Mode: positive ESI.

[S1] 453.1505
130.0653 100 C9H8N+
134.0448 50 C4H8NO4+
291.0972 45 C14H15N2O5+
172.0762 31 C11H10NO+
273.0873 13 C14H13N2O4+
333.1089 9 C16H17N2O6+
439.4131 6
403.9738 6
166.8800 5
72.0992 5
272.7465 5
126.1428 4
98.1306 4
C20H25N2O10+; most likely C20H24N2O10 as [M+H]+. No structure assigned. Estimated probability 0.97. RT 3.6 min.
Ranked candidates for C20H24N2O10 [M+H]+: 16% O=C(O)CC(NC(=O)Cc1cn(C2OC(CO)C(O)C(O)C2O)c2ccccc12)C(=O)O (in silico) | 84% none of these

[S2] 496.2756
153.1275 100 C10H17O+
85.0289 14 C4H5O2+
129.0549 12 C6H9O3+
135.1170 9 C10H15+
71.0498 7 C4H7O+
147.0651 6 C6H11O4+
186.0760 4 C8H12NO4+
339.3646 3
455.0946 3
111.0443 3
81.0705 3
C22H42NO11+; most likely C22H38O11 as [M+NH4]+. No structure assigned. Estimated probability 0.98. RT 4.5 min.

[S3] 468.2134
327.1338 100 C18H19N2O4+
287.1389 48 C16H19N2O3+
468.2130 19 C25H30N3O6+ precursor
148.0756 15 C9H10NO+
140.0709 9 C7H10NO2+
299.1395 9 C17H19N2O3+
309.1243 6 C18H17N2O3+
261.1233 5 C14H17N2O3+
279.1342 4
450.2006 3
Formula C25H29N3O6 ([M+H]+), rings plus double bonds: 13. No structure assigned. RT 4.6 min.

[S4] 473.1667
428.1456 100 C21H22N3O7+ (CH3NO lost)
315.1337 90 C17H19N2O4+
383.1236 42 C20H19N2O6+ (C2H6N2O2 lost)
382.1412 38 C20H20N3O5+ (C2H5NO3 lost)
410.1336 33
473.1660 23 C22H25N4O8+ precursor
269.1278 19 C16H17N2O2+
411.1196 16 C21H19N2O7+ (CH6N2O lost)
438.1292 14 C22H20N3O7+ (H2O + NH3 lost)
456.1425 12
349.1175 12 C20H17N2O4+
455.1549 11
338.1502 10 C19H20N3O3+
392.1238 8 C21H18N3O5+ (CH7NO3 lost)
364.1309 8
337.1180 8 C19H17N2O4+
365.1125 7 C20H17N2O5+
361.3868 7
220.1965 6
150.9767 6
61.9999 5
85.0666 5
C22H25N4O8+; most likely C22H24N4O8 as [M+H]+. No structure assigned. Likely class: Carboxylic acids and derivatives. Estimated probability 0.97. RT 3.3 min.
Ranked candidates for C22H24N4O8 [M+H]+: 30% NC(=O)C(O)C1NC(=O)C(N)Cc2ccc(O)c(c2)Oc2cccc(c2)CC(C(=O)O)NC1=O | 12% NC(=O)C(O)C1N=C(O)C(N)Cc2ccc(O)c(c2)Oc2ccc(cc2)CC(C(=O)O)N=C1O | 58% none of these

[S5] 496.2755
153.1275 100 C10H17O+
129.0548 14 C6H9O3+
85.0290 14 C4H5O2+
135.1169 11 C10H15+
71.0498 7 C4H7O+
147.0653 6 C6H11O4+
455.0952 3
93.0703 3
C22H42NO11+; most likely C22H38O11 as [M+NH4]+. No structure assigned. Estimated probability 0.98. RT 4.5 min.

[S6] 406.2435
175.1482 100 C13H19+
191.1432 42 C13H19O+
133.1010 15 C10H13+
209.1537 13 C13H21O2+
119.0857 12 C9H11+
135.1167 7 C10H15+
193.1590 6 C13H21O+
173.1332 5 C13H17+
109.1012 5 C8H13+
147.1172 4 C11H15+
209.1176 4
105.0705 3
131.0852 3
69.0343 3
120.0812 3
C19H36NO8+; most likely C19H32O8 as [M+NH4]+. No structure assigned. Estimated probability 0.97. RT 3.8 min.

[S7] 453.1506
130.0652 100 C9H8N+
134.0449 44 C4H8NO4+
291.0974 43 C14H15N2O5+
172.0758 24 C11H10NO+
333.1072 11
273.0876 10 C14H13N2O4+
85.0287 3
88.0395 3
C20H25N2O10+; most likely C20H24N2O10 as [M+H]+. No structure assigned. Estimated probability 0.98. RT 3.5 min.
Ranked candidates for C20H24N2O10 [M+H]+: 16% O=C(O)CC(NC(=O)Cc1cn(C2OC(CO)C(O)C(O)C2O)c2ccccc12)C(=O)O (in silico) | 84% none of these

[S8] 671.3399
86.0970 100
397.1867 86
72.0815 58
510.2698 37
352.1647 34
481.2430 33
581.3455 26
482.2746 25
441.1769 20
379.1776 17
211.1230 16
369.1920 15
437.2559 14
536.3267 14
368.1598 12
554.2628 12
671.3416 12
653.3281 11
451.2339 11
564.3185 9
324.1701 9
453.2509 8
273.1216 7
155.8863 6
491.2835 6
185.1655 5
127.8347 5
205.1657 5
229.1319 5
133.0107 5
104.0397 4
Not annotated. RT 4.5 min.

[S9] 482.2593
153.1274 100 C10H17O+
133.0496 43 C5H9O4+
115.0392 42 C5H7O3+
135.1168 16 C10H15+
97.0288 13 C5H5O2+
315.1801 10 C16H27O6+
87.0446 10 C4H7O2+
85.0289 8 C4H5O2+
145.0495 7 C6H9O4+
125.1327 6 C9H17+
285.1698 6 C15H25O5+
71.0498 5 C4H7O+
93.0704 5 C7H9+
165.1276 5 C11H17O+
69.0342 5 C4H5O+
107.0858 4 C8H11+
297.1695 4
177.1273 4 C12H17O+
127.0391 4
295.1025 4
119.0858 4
195.1381 3
231.1375 3
C21H40NO11+; most likely C21H36O11 as [M+NH4]+. No structure assigned. Estimated probability 0.99. RT 4.3 min.

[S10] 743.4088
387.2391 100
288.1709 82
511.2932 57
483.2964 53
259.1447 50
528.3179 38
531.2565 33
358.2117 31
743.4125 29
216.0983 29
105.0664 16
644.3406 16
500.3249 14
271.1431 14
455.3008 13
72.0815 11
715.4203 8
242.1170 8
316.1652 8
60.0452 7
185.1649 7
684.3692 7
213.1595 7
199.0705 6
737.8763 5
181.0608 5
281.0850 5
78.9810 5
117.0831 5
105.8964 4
Unassigned. RT 4.4 min.

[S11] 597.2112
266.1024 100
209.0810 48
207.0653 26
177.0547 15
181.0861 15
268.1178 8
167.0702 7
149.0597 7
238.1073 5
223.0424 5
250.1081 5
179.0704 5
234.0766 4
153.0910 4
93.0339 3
No confident match or formula. RT 3.8 min.

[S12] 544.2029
177.0546 100 C10H9O3+
238.1073 73 C12H16NO4+
127.0391 34 C6H7O3+
145.0496 17 C6H9O4+
85.0290 12 C4H5O2+
103.0394 10 C4H7O3+
97.0288 6 C5H5O2+
163.0600 5 C6H11O5+
271.0811 4 C12H15O7+
109.0287 4 C6H5O2+
187.0597 3
Ion formula C24H34NO13+; adduct and structure open. Estimated probability 1.00. RT 3.7 min.

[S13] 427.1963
265.1433 100 C15H21O4+
247.1326 41 C15H19O3+
203.1069 26 C13H15O2+
217.1216 14 C14H17O2+
201.1275 14 C14H17O+
187.1119 12 C13H15O+
85.0289 12 C4H5O2+
175.0753 11 C11H11O2+
135.0805 10 C9H11O+
229.1231 9 C15H17O2+
165.0911 8 C10H13O2+
159.1169 8 C12H15+
211.1117 8 C15H15O+
137.0963 7 C9H13O+
175.1111 7 C12H15O+
193.0863 6 C11H13O3+
161.0973 6
111.0446 6 C6H7O2+
119.0861 6 C9H11+
159.0816 5
173.1326 5 C13H17+
127.0385 5 C6H7O3+
95.0487 5 C6H7O+
235.1329 5 C14H19O3+
109.0650 5 C7H9O+
113.0597 5 C6H9O2+
228.2326 4
73.9704 4
C21H31O9+; most likely C21H30O9 as [M+H]+. No structure assigned. Estimated probability 0.93. RT 3.3 min.

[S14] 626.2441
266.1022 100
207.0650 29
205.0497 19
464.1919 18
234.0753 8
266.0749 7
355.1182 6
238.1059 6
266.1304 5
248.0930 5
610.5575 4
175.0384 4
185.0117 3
Not annotated. RT 3.8 min.

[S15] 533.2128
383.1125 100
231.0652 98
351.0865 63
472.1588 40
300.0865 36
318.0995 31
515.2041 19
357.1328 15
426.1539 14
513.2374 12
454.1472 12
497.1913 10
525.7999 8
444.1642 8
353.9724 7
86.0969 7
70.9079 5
Unassigned. RT 4.0 min.

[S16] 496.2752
153.1275 100 C10H17O+
85.0290 83 C4H5O2+
129.0548 72 C6H9O3+
147.0652 44 C6H11O4+
71.0498 36 C4H7O+
135.1171 19 C10H15+
299.1855 13 C16H27O5+
315.1786 12
309.1174 10 C12H21O9+
127.0394 9 C6H7O3+
145.0495 9 C6H9O4+
111.0443 9 C6H7O2+
107.0860 8 C8H11+
83.0497 7 C5H7O+
93.0703 7 C7H9+
125.1328 6 C9H17+
119.0857 6 C9H11+
281.1742 5
57.0343 5 C3H5O+
165.1277 5 C11H17O+
151.1115 5 C10H15O+
273.0971 5
75.0447 5 C3H7O2+
263.1646 4 C16H23O3+
177.1272 4
255.0862 4
121.1015 4
109.1015 4
103.0392 4
173.0962 3
C22H42NO11+; most likely C22H38O11 as [M+NH4]+. No structure assigned. Estimated probability 0.97. RT 4.3 min.

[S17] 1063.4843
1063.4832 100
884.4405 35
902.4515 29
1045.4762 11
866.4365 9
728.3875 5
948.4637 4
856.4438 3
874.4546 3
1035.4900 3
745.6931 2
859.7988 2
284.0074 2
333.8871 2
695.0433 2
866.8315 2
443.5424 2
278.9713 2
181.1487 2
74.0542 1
No confident match or formula. RT 4.3 min.

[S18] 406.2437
227.1642 100 C13H23O3+
191.1431 33 C13H19O+
121.1014 24 C9H13+
209.1536 23 C13H21O2+
173.1329 5 C13H17+
85.0289 4
163.1481 3
C19H36NO8+; most likely C19H32O8 as [M+NH4]+. No structure assigned. Estimated probability 0.99. RT 4.4 min.

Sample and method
Sample origin: Bauhinia tomentosa
MS platform: Orbitrap Fusion
Preparation in this study: Methanolic extracts of plant tissue analysed on an Orbitrap Fusion mass spectrometer.
Method: Orbitrap Fusion
Material: seed
Extract: methanol
Data set: Moroidin producing plant extracts
Accession: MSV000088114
